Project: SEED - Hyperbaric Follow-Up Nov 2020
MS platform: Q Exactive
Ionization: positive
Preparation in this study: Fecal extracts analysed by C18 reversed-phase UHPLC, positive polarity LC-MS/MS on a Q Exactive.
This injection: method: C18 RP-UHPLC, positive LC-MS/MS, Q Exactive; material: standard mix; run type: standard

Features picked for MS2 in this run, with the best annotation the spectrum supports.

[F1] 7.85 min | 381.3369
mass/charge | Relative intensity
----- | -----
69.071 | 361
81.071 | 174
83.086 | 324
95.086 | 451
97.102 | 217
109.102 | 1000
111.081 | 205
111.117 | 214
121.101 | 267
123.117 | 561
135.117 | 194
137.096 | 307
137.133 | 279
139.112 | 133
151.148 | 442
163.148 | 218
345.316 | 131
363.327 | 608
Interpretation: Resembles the [M+H]+ spectrum of FA 22:1 (m/z 339.3258); the precursor differs by +C2H2O. Formula C24H44O3, [M+H]+. Treat the relationship as a lead only.
Peak formulas, by exact mass: 69.071 = C5H9+; 81.071 = C6H9+; 83.086 = C6H11+; 95.086 = C7H11+; 97.102 = C7H13+; 109.102 = C8H13+; 111.081 = C7H11O+; 111.117 = C8H15+; 121.101 = C9H13+; 123.117 = C9H15+; 135.117 = C10H15+; 137.096 = C9H13O+; 137.133 = C10H17+; 139.112 = C9H15O+; 151.148 = C11H19+; 163.148 = C12H19+; 345.316 = C24H41O+ (2 H2O lost); 363.327 = C24H43O2+ (H2O lost)

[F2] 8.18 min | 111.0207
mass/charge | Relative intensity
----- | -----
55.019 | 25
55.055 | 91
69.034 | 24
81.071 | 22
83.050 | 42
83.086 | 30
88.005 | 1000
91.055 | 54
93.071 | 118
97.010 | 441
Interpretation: No annotation.

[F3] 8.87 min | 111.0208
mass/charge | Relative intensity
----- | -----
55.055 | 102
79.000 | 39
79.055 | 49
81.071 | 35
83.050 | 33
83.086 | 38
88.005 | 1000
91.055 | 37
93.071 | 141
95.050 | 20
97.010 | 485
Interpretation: Not annotated.

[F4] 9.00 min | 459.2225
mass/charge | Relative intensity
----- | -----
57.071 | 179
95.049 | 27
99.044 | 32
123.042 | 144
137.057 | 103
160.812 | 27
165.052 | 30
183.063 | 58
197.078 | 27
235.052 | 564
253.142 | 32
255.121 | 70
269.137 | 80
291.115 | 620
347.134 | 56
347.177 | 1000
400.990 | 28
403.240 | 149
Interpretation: Unassigned.

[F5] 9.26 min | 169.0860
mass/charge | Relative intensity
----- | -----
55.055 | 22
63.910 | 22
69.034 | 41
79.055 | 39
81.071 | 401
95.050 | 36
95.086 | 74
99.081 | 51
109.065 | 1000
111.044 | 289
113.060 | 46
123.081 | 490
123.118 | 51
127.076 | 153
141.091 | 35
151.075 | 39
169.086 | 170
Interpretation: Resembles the [M+H-H2O]+ spectrum of Vanylglycol (COc1cc(C(O)CO)ccc1O, m/z 167.0703); the precursor differs by +H2. Ion formula C9H13O3+. The scaffold is a hypothesis.
Peak formulas, by exact mass: 55.055 = C4H7+; 79.055 = C6H7+ (C3H6O3 lost); 81.071 = C6H9+ (C3H4O3 lost); 95.050 = C6H7O+ (C3H6O2 lost); 109.065 = C7H9O+ (C2H4O2 lost); 111.044 = C6H7O2+ (C3H6O lost); 113.060 = C6H9O2+ (C3H4O lost); 127.076 = C7H11O2+ (C2H2O lost); 151.075 = C9H11O2+ (H2O lost); 169.086 = C9H13O3+ precursor

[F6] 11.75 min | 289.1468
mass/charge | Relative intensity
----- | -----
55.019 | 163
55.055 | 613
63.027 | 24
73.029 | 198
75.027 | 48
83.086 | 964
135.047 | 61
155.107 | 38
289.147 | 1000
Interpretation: Likely formula C14H25O4S ([M]+, ion C14H25O4S+). Confidence 0.96.
Chance of each structure for C14H25O4S [M]+: C=CC(=O)OCCCCCCOC(=O)CC[S+](C)C (in silico), p=21%; something else, p=79%
Peak formulas, by exact mass: 55.019 = C3H3O+; 55.055 = C4H7+; 73.029 = C3H5O2+; 75.027 = C3H7S+; 83.086 = C6H11+; 135.047 = C5H11O2S+; 289.147 = C14H25O4S+ precursor

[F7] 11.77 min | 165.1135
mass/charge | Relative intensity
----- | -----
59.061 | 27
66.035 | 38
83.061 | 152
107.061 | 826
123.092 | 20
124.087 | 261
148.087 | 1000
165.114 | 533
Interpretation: Composition C8H13N4+; not identified further. Confidence 1.00.
Peak formulas, by exact mass: 83.061 = C4H7N2+ (C4H6N2 lost); 107.061 = C6H7N2+ (C2H6N2 lost); 124.087 = C6H10N3+ (C2H3N lost); 148.087 = C8H10N3+ (NH3 lost); 165.114 = C8H13N4+ precursor
